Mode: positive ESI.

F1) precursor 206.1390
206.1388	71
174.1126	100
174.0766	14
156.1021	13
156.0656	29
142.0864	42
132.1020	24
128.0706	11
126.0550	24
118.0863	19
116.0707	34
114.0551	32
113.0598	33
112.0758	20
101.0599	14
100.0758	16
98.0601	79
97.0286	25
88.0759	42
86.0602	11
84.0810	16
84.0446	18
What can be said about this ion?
The ion is C9H20NO4+. Observed at 54 s.
Annotated peaks: 84.0446 C4H6NO+; 84.0810 C5H10N+; 86.0602 C4H8NO+; 88.0759 C4H10NO+; 97.0286 C5H5O2+; 98.0601 C5H8NO+; 100.0758 C5H10NO+; 101.0599 C5H9O2+; 112.0758 C6H10NO+ loss of C3H10O3; 113.0598 C6H9O2+ loss of C3H11NO2; 116.0707 C5H10NO2+ loss of C4H10O2; 118.0863 C5H12NO2+ loss of C4H8O2; 126.0550 C6H8NO2+ loss of C3H12O2; 128.0706 C6H10NO2+ loss of C3H10O2; 132.1020 C6H14NO2+ loss of C3H6O2; 142.0864 C7H12NO2+ loss of C2H8O2; 156.1021 C8H14NO2+ loss of CH6O2; 174.1126 C8H16NO3+ loss of CH4O; 206.1388 C9H20NO4+ (precursor)

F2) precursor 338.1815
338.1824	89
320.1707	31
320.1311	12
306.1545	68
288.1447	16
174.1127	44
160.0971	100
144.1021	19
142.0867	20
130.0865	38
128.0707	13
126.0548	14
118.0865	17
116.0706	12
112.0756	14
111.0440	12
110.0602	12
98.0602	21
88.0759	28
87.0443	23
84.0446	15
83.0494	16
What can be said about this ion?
The ion is C14H28NO8+. Class: Organooxygen compounds. Observed at 60 s.
Annotated peaks: 83.0494 C5H7O+; 84.0446 C4H6NO+; 87.0443 C4H7O2+; 88.0759 C4H10NO+; 98.0602 C5H8NO+; 110.0602 C6H8NO+; 111.0440 C6H7O2+; 112.0756 C6H10NO+; 116.0706 C5H10NO2+; 118.0865 C5H12NO2+; 126.0548 C6H8NO2+; 128.0707 C6H10NO2+; 130.0865 C6H12NO2+; 142.0867 C7H12NO2+; 144.1021 C7H14NO2+; 160.0971 C7H14NO3+; 174.1127 C8H16NO3+; 288.1447 C13H22NO6+ loss of CH6O2; 306.1545 C13H24NO7+ loss of CH4O; 320.1707 C14H26NO7+ loss of H2O; 338.1824 C14H28NO8+ (precursor)

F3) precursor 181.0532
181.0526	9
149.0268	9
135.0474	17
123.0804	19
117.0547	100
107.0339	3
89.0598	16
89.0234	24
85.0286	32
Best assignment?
The ion is C6H13O4S+. Observed at 59 s.
Annotated peaks: 85.0286 C4H5O2+ loss of C2H8O2S; 89.0234 C3H5O3+ loss of C3H8OS; 89.0598 C4H9O2+ loss of C2H4O2S; 117.0547 C5H9O3+ loss of CH4OS; 135.0474 C5H11O2S+ loss of CH2O2; 149.0268 C5H9O3S+ loss of CH4O; 181.0526 C6H13O4S+ (precursor)

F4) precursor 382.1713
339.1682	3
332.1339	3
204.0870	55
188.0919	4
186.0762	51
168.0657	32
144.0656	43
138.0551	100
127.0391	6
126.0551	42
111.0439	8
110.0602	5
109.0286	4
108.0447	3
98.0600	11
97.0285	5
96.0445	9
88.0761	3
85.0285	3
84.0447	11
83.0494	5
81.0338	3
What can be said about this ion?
Likely formula C15H27NO10 ([M+H]+, ion C15H28NO10+). Class: Organooxygen compounds. Observed at 69 s.
Annotated peaks: 83.0494 C5H7O+; 84.0447 C4H6NO+; 96.0445 C5H6NO+; 97.0285 C5H5O2+; 98.0600 C5H8NO+; 110.0602 C6H8NO+; 111.0439 C6H7O2+; 126.0551 C6H8NO2+; 127.0391 C6H7O3+; 138.0551 C7H8NO2+; 144.0656 C6H10NO3+; 168.0657 C8H10NO3+; 186.0762 C8H12NO4+; 204.0870 C8H14NO5+

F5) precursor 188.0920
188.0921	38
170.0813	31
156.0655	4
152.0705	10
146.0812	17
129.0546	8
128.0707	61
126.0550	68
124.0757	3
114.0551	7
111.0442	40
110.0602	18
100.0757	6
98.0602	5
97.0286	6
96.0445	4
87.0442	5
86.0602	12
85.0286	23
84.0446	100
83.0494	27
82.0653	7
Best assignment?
The ion is C8H14NO4+. Class: Organooxygen compounds. Possibly formed in the source. Observed at 71 s.
Annotated peaks: 82.0653 C5H8N+; 83.0494 C5H7O+; 84.0446 C4H6NO+; 85.0286 C4H5O2+; 86.0602 C4H8NO+; 87.0442 C4H7O2+; 96.0445 C5H6NO+ loss of C3H8O3; 97.0286 C5H5O2+ loss of C3H9NO2; 98.0602 C5H8NO+ loss of C3H6O3; 100.0757 C5H10NO+ loss of C3H4O3; 110.0602 C6H8NO+ loss of C2H6O3; 111.0442 C6H7O2+ loss of C2H7NO2; 114.0551 C5H8NO2+ loss of C3H6O2; 126.0550 C6H8NO2+ loss of C2H6O2; 128.0707 C6H10NO2+ loss of C2H4O2; 129.0546 C6H9O3+ loss of C2H5NO; 146.0812 C6H12NO3+ loss of C2H2O; 152.0705 C8H10NO2+ loss of 2 H2O; 170.0813 C8H12NO3+ loss of H2O; 188.0921 C8H14NO4+ (precursor)

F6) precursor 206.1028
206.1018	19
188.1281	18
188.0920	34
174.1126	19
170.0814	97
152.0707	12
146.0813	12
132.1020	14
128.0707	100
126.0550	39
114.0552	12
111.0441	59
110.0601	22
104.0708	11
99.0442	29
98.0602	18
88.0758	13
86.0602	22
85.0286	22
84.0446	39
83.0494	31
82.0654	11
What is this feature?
Likely formula C8H15NO5 ([M+H]+, ion C8H16NO5+). Observed at 46 s.
Annotated peaks: 82.0654 C5H8N+; 83.0494 C5H7O+; 84.0446 C4H6NO+; 85.0286 C4H5O2+; 86.0602 C4H8NO+; 88.0758 C4H10NO+; 98.0602 C5H8NO+; 99.0442 C5H7O2+; 104.0708 C4H10NO2+; 110.0601 C6H8NO+ loss of C2H8O4; 111.0441 C6H7O2+ loss of C2H9NO3; 114.0552 C5H8NO2+ loss of C3H8O3; 126.0550 C6H8NO2+ loss of C2H8O3; 128.0707 C6H10NO2+ loss of C2H6O3; 132.1020 C6H14NO2+ loss of C2H2O3; 146.0813 C6H12NO3+ loss of C2H4O2; 152.0707 C8H10NO2+ loss of 3 H2O; 170.0814 C8H12NO3+ loss of 2 H2O; 188.0920 C8H14NO4+ loss of H2O; 206.1018 C8H16NO5+ (precursor)

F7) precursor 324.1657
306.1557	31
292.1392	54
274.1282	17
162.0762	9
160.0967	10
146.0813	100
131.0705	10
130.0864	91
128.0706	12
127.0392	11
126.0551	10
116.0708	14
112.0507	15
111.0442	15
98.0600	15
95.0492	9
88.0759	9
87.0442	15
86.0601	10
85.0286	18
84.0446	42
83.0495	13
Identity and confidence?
Tentative composition C13H26NO8+. Observed at 66 s.
Annotated peaks: 83.0495 C5H7O+; 84.0446 C4H6NO+; 85.0286 C4H5O2+; 86.0601 C4H8NO+; 87.0442 C4H7O2+; 88.0759 C4H10NO+; 95.0492 C6H7O+; 98.0600 C5H8NO+; 111.0442 C6H7O2+; 116.0708 C5H10NO2+; 126.0551 C6H8NO2+; 127.0392 C6H7O3+; 128.0706 C6H10NO2+; 130.0864 C6H12NO2+; 131.0705 C6H11O3+; 146.0813 C6H12NO3+; 160.0967 C7H14NO3+; 162.0762 C6H12NO4+; 274.1282 C12H20NO6+ loss of CH6O2; 292.1392 C12H22NO7+ loss of CH4O; 306.1557 C13H24NO7+ loss of H2O

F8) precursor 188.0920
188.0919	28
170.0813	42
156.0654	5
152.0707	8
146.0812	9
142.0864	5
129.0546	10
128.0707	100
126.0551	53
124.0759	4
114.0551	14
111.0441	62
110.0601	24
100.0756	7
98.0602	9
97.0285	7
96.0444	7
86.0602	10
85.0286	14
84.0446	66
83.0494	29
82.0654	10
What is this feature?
The ion is C8H14NO4+. Class: Organooxygen compounds. Observed at 51 s.
Annotated peaks: 82.0654 C5H8N+; 83.0494 C5H7O+; 84.0446 C4H6NO+; 85.0286 C4H5O2+; 86.0602 C4H8NO+; 96.0444 C5H6NO+ loss of C3H8O3; 97.0285 C5H5O2+ loss of C3H9NO2; 98.0602 C5H8NO+ loss of C3H6O3; 100.0756 C5H10NO+ loss of C3H4O3; 110.0601 C6H8NO+ loss of C2H6O3; 111.0441 C6H7O2+ loss of C2H7NO2; 114.0551 C5H8NO2+ loss of C3H6O2; 124.0759 C7H10NO+ loss of CH2O2 + H2O; 126.0551 C6H8NO2+ loss of C2H6O2; 128.0707 C6H10NO2+ loss of C2H4O2; 129.0546 C6H9O3+ loss of C2H5NO; 142.0864 C7H12NO2+ loss of CH2O2; 146.0812 C6H12NO3+ loss of C2H2O; 152.0707 C8H10NO2+ loss of 2 H2O; 156.0654 C7H10NO3+ loss of CH4O; 170.0813 C8H12NO3+ loss of H2O; 188.0919 C8H14NO4+ (precursor)

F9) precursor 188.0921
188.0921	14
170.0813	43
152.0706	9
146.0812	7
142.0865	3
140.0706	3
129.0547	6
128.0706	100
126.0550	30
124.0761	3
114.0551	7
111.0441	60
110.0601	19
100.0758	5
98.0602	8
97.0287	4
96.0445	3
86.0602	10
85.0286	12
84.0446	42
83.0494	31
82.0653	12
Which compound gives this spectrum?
The ion is C8H14NO4+. Class: Organooxygen compounds. Observed at 45 s.
Annotated peaks: 82.0653 C5H8N+; 83.0494 C5H7O+; 84.0446 C4H6NO+; 85.0286 C4H5O2+; 86.0602 C4H8NO+; 98.0602 C5H8NO+ loss of C3H6O3; 100.0758 C5H10NO+ loss of C3H4O3; 110.0601 C6H8NO+ loss of C2H6O3; 111.0441 C6H7O2+ loss of C2H7NO2; 114.0551 C5H8NO2+ loss of C3H6O2; 126.0550 C6H8NO2+ loss of C2H6O2; 128.0706 C6H10NO2+ loss of C2H4O2; 129.0547 C6H9O3+ loss of C2H5NO; 146.0812 C6H12NO3+ loss of C2H2O; 152.0706 C8H10NO2+ loss of 2 H2O; 170.0813 C8H12NO3+ loss of H2O; 188.0921 C8H14NO4+ (precursor)

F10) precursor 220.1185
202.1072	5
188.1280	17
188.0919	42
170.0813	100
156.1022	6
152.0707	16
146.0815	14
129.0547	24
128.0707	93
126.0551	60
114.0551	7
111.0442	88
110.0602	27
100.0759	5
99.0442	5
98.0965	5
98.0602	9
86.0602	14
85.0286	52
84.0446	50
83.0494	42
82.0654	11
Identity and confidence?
Likely formula C9H17NO5 ([M+H]+, ion C9H18NO5+). Class: Organooxygen compounds. Observed at 66 s.
Annotated peaks: 82.0654 C5H8N+; 83.0494 C5H7O+; 84.0446 C4H6NO+; 85.0286 C4H5O2+; 86.0602 C4H8NO+; 98.0602 C5H8NO+; 98.0965 C6H12N+; 99.0442 C5H7O2+; 100.0759 C5H10NO+; 110.0602 C6H8NO+; 111.0442 C6H7O2+; 114.0551 C5H8NO2+; 126.0551 C6H8NO2+ loss of C3H10O3; 128.0707 C6H10NO2+ loss of C3H8O3; 129.0547 C6H9O3+ loss of C3H9NO2; 146.0815 C6H12NO3+ loss of C3H6O2; 152.0707 C8H10NO2+ loss of CH8O3; 156.1022 C8H14NO2+ loss of CH2O2 + H2O; 170.0813 C8H12NO3+ loss of CH6O2; 188.0919 C8H14NO4+ loss of CH4O; 202.1072 C9H16NO4+ loss of H2O

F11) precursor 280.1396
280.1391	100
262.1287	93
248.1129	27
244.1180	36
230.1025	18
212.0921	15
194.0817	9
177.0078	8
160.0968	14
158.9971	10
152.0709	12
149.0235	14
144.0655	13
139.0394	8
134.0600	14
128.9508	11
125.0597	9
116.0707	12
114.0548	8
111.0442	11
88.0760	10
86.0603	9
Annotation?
Likely formula C11H21NO7 ([M+H]+, ion C11H22NO7+). Observed at 47 s.
Annotated peaks: 86.0603 C4H8NO+; 88.0760 C4H10NO+; 111.0442 C6H7O2+; 114.0548 C5H8NO2+; 116.0707 C5H10NO2+; 125.0597 C7H9O2+; 134.0600 C8H8NO+; 139.0394 C7H7O3+; 144.0655 C6H10NO3+; 149.0235 C8H5O3+; 152.0709 C8H10NO2+; 160.0968 C7H14NO3+; 194.0817 C10H12NO3+ loss of CH10O4; 212.0921 C10H14NO4+ loss of CH8O3; 230.1025 C10H16NO5+ loss of CH6O2; 244.1180 C11H18NO5+ loss of 2 H2O; 248.1129 C10H18NO6+ loss of CH4O; 262.1287 C11H20NO6+ loss of H2O; 280.1391 C11H22NO7+ (precursor)

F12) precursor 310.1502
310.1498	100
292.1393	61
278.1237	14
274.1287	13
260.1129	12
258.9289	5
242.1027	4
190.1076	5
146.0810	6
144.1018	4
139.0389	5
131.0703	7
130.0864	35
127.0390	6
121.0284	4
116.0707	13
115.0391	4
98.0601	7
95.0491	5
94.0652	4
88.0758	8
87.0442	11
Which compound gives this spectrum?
The ion is C12H24NO8+. Observed at 48 s.
Annotated peaks: 87.0442 C4H7O2+; 88.0758 C4H10NO+; 94.0652 C6H8N+; 95.0491 C6H7O+; 98.0601 C5H8NO+; 115.0391 C5H7O3+; 116.0707 C5H10NO2+; 121.0284 C7H5O2+; 127.0390 C6H7O3+; 130.0864 C6H12NO2+; 131.0703 C6H11O3+; 139.0389 C7H7O3+; 144.1018 C7H14NO2+; 146.0810 C6H12NO3+; 190.1076 C8H16NO4+; 242.1027 C11H16NO5+ loss of CH8O3; 260.1129 C11H18NO6+ loss of CH6O2; 274.1287 C12H20NO6+ loss of 2 H2O; 278.1237 C11H20NO7+ loss of CH4O; 292.1393 C12H22NO7+ loss of H2O; 310.1498 C12H24NO8+ (precursor)

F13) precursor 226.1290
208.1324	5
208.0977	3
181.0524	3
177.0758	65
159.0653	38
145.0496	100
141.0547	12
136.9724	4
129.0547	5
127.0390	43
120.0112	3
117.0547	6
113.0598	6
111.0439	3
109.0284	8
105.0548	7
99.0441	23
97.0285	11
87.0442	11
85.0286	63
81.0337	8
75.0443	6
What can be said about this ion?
Likely formula C8H16O6 ([M+NH4]+, ion C8H20NO6+). Class: Organooxygen compounds. Observed at 68 s.
Annotated peaks: 75.0443 C3H7O2+; 81.0337 C5H5O+; 85.0286 C4H5O2+; 87.0442 C4H7O2+; 97.0285 C5H5O2+; 99.0441 C5H7O2+; 105.0548 C4H9O3+; 109.0284 C6H5O2+; 113.0598 C6H9O2+; 117.0547 C5H9O3+; 127.0390 C6H7O3+ loss of C2H13NO3; 129.0547 C6H9O3+ loss of C2H11NO3; 141.0547 C7H9O3+ loss of CH11NO3; 145.0496 C6H9O4+ loss of C2H11NO2; 159.0653 C7H11O4+ loss of CH9NO2; 177.0758 C7H13O5+ loss of CH7NO

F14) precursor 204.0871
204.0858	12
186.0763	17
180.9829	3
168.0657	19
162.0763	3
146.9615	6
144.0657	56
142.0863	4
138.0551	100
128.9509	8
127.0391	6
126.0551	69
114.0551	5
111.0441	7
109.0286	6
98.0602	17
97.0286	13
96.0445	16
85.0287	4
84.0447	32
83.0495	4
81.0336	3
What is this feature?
The ion is C8H14NO5+. Possibly formed in the source. Observed at 49 s.
Annotated peaks: 84.0447 C4H6NO+; 96.0445 C5H6NO+; 97.0286 C5H5O2+; 98.0602 C5H8NO+; 109.0286 C6H5O2+ loss of C2H9NO3; 111.0441 C6H7O2+ loss of C2H7NO3; 114.0551 C5H8NO2+ loss of C3H6O3; 126.0551 C6H8NO2+ loss of C2H6O3; 127.0391 C6H7O3+ loss of C2H7NO2; 138.0551 C7H8NO2+ loss of CH6O3; 142.0863 C7H12NO2+ loss of CH2O3; 144.0657 C6H10NO3+ loss of C2H4O2; 168.0657 C8H10NO3+ loss of 2 H2O; 186.0763 C8H12NO4+ loss of H2O; 204.0858 C8H14NO5+ (precursor)

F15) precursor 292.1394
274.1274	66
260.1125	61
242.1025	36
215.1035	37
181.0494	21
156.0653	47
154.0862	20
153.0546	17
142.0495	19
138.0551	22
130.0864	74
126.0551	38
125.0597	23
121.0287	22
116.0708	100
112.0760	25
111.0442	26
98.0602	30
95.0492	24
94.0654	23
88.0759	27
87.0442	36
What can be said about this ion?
The ion is C12H22NO7+. Observed at 64 s.
Annotated peaks: 87.0442 C4H7O2+; 88.0759 C4H10NO+; 94.0654 C6H8N+; 95.0492 C6H7O+; 98.0602 C5H8NO+; 111.0442 C6H7O2+; 112.0760 C6H10NO+; 116.0708 C5H10NO2+; 121.0287 C7H5O2+; 125.0597 C7H9O2+; 126.0551 C6H8NO2+; 130.0864 C6H12NO2+; 138.0551 C7H8NO2+; 142.0495 C6H8NO3+; 153.0546 C8H9O3+; 154.0862 C8H12NO2+; 156.0653 C7H10NO3+; 181.0494 C9H9O4+; 242.1025 C11H16NO5+ loss of CH6O2; 260.1125 C11H18NO6+ loss of CH4O

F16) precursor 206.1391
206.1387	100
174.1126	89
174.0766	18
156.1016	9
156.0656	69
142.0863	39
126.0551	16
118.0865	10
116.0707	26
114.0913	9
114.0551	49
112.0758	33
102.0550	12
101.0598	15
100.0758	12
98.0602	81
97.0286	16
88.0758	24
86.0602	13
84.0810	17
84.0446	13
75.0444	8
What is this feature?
The ion is C9H20NO4+. Observed at 61 s.
Annotated peaks: 75.0444 C3H7O2+; 84.0446 C4H6NO+; 84.0810 C5H10N+; 86.0602 C4H8NO+; 88.0758 C4H10NO+; 97.0286 C5H5O2+; 98.0602 C5H8NO+; 100.0758 C5H10NO+; 101.0598 C5H9O2+; 102.0550 C4H8NO2+; 112.0758 C6H10NO+ loss of C3H10O3; 114.0913 C6H12NO+ loss of C3H8O3; 116.0707 C5H10NO2+ loss of C4H10O2; 118.0865 C5H12NO2+ loss of C4H8O2; 126.0551 C6H8NO2+ loss of C3H12O2; 142.0863 C7H12NO2+ loss of C2H8O2; 156.1016 C8H14NO2+ loss of CH6O2; 174.1126 C8H16NO3+ loss of CH4O; 206.1387 C9H20NO4+ (precursor)

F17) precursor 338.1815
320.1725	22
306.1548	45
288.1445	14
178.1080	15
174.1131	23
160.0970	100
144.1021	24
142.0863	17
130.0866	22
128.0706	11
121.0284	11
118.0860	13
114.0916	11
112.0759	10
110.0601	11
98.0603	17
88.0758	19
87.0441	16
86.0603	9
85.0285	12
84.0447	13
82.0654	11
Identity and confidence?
The ion is C14H28NO8+. Class: Organooxygen compounds. Observed at 66 s.
Annotated peaks: 82.0654 C5H8N+; 84.0447 C4H6NO+; 85.0285 C4H5O2+; 86.0603 C4H8NO+; 87.0441 C4H7O2+; 88.0758 C4H10NO+; 98.0603 C5H8NO+; 110.0601 C6H8NO+; 112.0759 C6H10NO+; 114.0916 C6H12NO+; 118.0860 C5H12NO2+; 121.0284 C7H5O2+; 128.0706 C6H10NO2+; 130.0866 C6H12NO2+; 142.0863 C7H12NO2+; 144.1021 C7H14NO2+; 160.0970 C7H14NO3+; 174.1131 C8H16NO3+; 178.1080 C7H16NO4+; 288.1445 C13H22NO6+ loss of CH6O2; 306.1548 C13H24NO7+ loss of CH4O

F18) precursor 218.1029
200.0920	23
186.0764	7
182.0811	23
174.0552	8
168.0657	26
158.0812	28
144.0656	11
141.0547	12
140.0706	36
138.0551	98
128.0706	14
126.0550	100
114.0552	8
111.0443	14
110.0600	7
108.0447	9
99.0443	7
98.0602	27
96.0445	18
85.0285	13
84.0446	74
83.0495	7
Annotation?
The ion is C9H16NO5+. Observed at 67 s.
Annotated peaks: 83.0495 C5H7O+; 84.0446 C4H6NO+; 85.0285 C4H5O2+; 96.0445 C5H6NO+; 98.0602 C5H8NO+; 99.0443 C5H7O2+; 108.0447 C6H6NO+; 110.0600 C6H8NO+; 111.0443 C6H7O2+; 114.0552 C5H8NO2+; 126.0550 C6H8NO2+ loss of C3H8O3; 128.0706 C6H10NO2+ loss of C3H6O3; 138.0551 C7H8NO2+ loss of C2H8O3; 140.0706 C7H10NO2+ loss of C2H6O3; 141.0547 C7H9O3+ loss of C2H7NO2; 144.0656 C6H10NO3+ loss of C3H6O2; 158.0812 C7H12NO3+ loss of C2H4O2; 168.0657 C8H10NO3+ loss of CH6O2; 182.0811 C9H12NO3+ loss of 2 H2O; 186.0764 C8H12NO4+ loss of CH4O; 200.0920 C9H14NO4+ loss of H2O

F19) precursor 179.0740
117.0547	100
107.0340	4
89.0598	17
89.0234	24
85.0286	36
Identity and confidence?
Likely formula C7H15O3S ([M]+, ion C7H15O3S+). Observed at 48 s.
Annotated peaks: 85.0286 C4H5O2+ loss of C3H10OS; 89.0234 C3H5O3+ loss of C4H10S; 89.0598 C4H9O2+ loss of C3H6OS; 117.0547 C5H9O3+ loss of C2H6S
Structure candidates for C7H15O3S [M]+, most likely first: 4-dimethylsulfonio-2-methoxybutyrate, COC(CC[S+](C)C)C(=O)O (0.21); COC(=O)C(O)CC[S+](C)C (in silico) (0.16); something else (0.63)

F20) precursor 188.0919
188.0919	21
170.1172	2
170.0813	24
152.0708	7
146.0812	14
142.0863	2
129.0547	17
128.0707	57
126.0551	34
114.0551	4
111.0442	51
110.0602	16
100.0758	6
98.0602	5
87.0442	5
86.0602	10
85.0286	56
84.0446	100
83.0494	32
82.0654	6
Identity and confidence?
The ion is C8H14NO4+. Class: Organooxygen compounds. Possibly formed in the source. Observed at 65 s.
Annotated peaks: 82.0654 C5H8N+; 83.0494 C5H7O+; 84.0446 C4H6NO+; 85.0286 C4H5O2+; 86.0602 C4H8NO+; 87.0442 C4H7O2+; 98.0602 C5H8NO+ loss of C3H6O3; 100.0758 C5H10NO+ loss of C3H4O3; 110.0602 C6H8NO+ loss of C2H6O3; 111.0442 C6H7O2+ loss of C2H7NO2; 126.0551 C6H8NO2+ loss of C2H6O2; 128.0707 C6H10NO2+ loss of C2H4O2; 129.0547 C6H9O3+ loss of C2H5NO; 146.0812 C6H12NO3+ loss of C2H2O; 152.0708 C8H10NO2+ loss of 2 H2O; 170.0813 C8H12NO3+ loss of H2O; 188.0919 C8H14NO4+ (precursor)

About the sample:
Source given for the study: environmental samples
Acquired on: Q Exactive
Preparation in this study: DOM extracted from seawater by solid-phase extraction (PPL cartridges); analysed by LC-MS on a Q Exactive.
Setting: coral reef
Method: Q Exactive LC-MS
Extract: solid-phase extraction (PPL)
Material: coral reef seawater dissolved organic matter
Title: DOM - Curacao Coral Reef
